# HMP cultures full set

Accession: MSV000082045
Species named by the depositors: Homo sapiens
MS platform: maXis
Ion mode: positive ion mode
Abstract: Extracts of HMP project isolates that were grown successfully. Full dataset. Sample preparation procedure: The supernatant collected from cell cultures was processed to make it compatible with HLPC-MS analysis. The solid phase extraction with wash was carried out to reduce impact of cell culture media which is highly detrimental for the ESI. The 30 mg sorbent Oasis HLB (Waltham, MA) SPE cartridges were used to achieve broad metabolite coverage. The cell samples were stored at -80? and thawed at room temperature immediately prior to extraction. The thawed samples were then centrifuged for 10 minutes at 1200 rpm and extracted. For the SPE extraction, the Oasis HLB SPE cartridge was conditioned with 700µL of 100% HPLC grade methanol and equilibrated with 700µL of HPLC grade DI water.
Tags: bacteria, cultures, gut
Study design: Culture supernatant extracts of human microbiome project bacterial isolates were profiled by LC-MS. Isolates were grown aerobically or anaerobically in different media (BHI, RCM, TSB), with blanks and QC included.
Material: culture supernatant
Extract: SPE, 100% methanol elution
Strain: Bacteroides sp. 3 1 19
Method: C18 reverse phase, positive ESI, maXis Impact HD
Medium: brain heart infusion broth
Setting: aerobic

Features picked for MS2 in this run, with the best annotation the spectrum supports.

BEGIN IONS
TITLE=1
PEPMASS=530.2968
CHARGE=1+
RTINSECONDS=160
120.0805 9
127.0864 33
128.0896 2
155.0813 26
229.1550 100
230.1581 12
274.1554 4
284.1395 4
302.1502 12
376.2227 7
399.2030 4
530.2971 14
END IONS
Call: Ion C27H40N5O6+, likely [M+H]+ of C27H39N5O6; structure open. Likely class: Polypeptides. Estimated probability 0.99.
Candidates for C27H39N5O6 [M+H]+, with the chance of each: CCC(C)C(NC(=O)C1CCCN1C(=O)C(Cc1ccccc1)NC(=O)C1CCCN1C(=O)CN)C(=O)O 0.49; CC(C)CC(NC(=O)C1CCCN1C(=O)C(Cc1ccccc1)NC(=O)C1CCCN1C(=O)CN)C(=O)O 0.21; something else 0.30
Peak formulas, by exact mass: 127.0864: C6H11N2O+; 155.0813: C7H11N2O2+; 229.1550: C11H21N2O3+; 302.1502: C16H20N3O3+; 376.2227: C20H30N3O4+; 530.2971: C27H40N5O6+ (precursor)

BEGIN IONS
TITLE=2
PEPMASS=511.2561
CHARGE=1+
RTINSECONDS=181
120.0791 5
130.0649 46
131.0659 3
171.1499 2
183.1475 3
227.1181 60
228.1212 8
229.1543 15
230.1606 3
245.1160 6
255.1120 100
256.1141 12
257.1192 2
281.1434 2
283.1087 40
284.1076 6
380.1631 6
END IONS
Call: Ion C27H35N4O6+, likely [M+H]+ of C27H34N4O6; structure open. Estimated probability 0.94.
Peak formulas, by exact mass: 130.0649: C9H8N+; 227.1181: C14H15N2O+; 229.1543: C11H21N2O3+; 245.1160: C15H17O3+; 255.1120: C15H15N2O2+; 283.1087: C16H15N2O3+; 380.1631: C26H22NO2+

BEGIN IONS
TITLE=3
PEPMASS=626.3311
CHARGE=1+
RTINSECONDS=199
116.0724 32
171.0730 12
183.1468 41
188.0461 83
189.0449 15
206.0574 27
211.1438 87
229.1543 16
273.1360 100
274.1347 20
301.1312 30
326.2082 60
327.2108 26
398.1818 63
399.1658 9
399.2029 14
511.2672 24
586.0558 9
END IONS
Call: Ion C31H44N7O7+, likely [M+H]+ of C31H43N7O7; structure open. Estimated probability 0.94.
Peak formulas, by exact mass: 188.0461: C9H6N3O2+; 211.1438: C11H19N2O2+; 229.1543: C11H21N2O3+; 398.1818: C20H24N5O4+; 399.1658: C20H23N4O5+

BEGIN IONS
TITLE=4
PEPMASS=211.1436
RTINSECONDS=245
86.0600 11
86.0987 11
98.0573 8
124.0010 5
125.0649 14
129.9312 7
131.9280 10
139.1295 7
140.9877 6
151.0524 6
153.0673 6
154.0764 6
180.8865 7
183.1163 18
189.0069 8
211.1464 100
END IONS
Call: Not annotated.

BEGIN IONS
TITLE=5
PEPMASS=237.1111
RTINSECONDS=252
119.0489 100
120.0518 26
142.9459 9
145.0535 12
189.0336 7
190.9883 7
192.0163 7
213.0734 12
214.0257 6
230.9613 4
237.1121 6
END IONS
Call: No confident match or formula.

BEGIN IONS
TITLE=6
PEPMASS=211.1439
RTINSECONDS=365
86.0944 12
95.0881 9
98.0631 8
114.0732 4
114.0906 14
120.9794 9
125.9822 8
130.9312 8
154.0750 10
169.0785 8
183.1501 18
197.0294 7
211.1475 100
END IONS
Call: Unknown.

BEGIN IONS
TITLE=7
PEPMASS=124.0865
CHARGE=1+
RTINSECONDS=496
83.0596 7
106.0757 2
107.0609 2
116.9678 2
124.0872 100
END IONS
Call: Ion formula C6H10N3+; adduct and structure open. Estimated probability 1.00.
Peak formulas, by exact mass: 83.0596: C4H7N2+ (loss of C2H3N); 107.0609: C6H7N2+ (loss of NH3); 124.0872: C6H10N3+ (precursor)

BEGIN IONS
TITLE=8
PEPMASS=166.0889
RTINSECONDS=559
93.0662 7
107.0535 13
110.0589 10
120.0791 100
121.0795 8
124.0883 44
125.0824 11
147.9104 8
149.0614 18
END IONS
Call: Unknown.

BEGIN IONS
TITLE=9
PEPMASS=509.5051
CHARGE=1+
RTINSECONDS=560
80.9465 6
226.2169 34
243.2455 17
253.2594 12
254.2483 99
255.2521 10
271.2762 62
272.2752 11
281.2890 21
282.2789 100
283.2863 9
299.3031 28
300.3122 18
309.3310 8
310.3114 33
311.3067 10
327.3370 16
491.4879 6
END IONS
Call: Ion C32H65N2O2+, likely [M+H]+ of C32H64N2O2; structure open. Likely class: Fatty Acyls. Estimated probability 0.93.
Candidates for C32H64N2O2 [M+H]+, with the chance of each: N-[2-(tetradecanoylamino)ethyl]hexadecanamide, CCCCCCCCCCCCCCCC(=O)NCCNC(=O)CCCCCCCCCCCCC 0.50; something else 0.50
Peak formulas, by exact mass: 226.2169: C14H28NO+; 254.2483: C16H32NO+; 282.2789: C18H36NO+; 299.3031: C18H39N2O+; 310.3114: C20H40NO+; 311.3067: C19H39N2O+; 327.3370: C20H43N2O+

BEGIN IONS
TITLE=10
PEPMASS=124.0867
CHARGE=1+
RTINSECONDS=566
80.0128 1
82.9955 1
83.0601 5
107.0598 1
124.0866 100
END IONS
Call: Ion formula C6H10N3+; adduct and structure open. Estimated probability 1.00.
Peak formulas, by exact mass: 83.0601: C4H7N2+ (loss of C2H3N); 107.0598: C6H7N2+ (loss of NH3); 124.0866: C6H10N3+ (precursor)
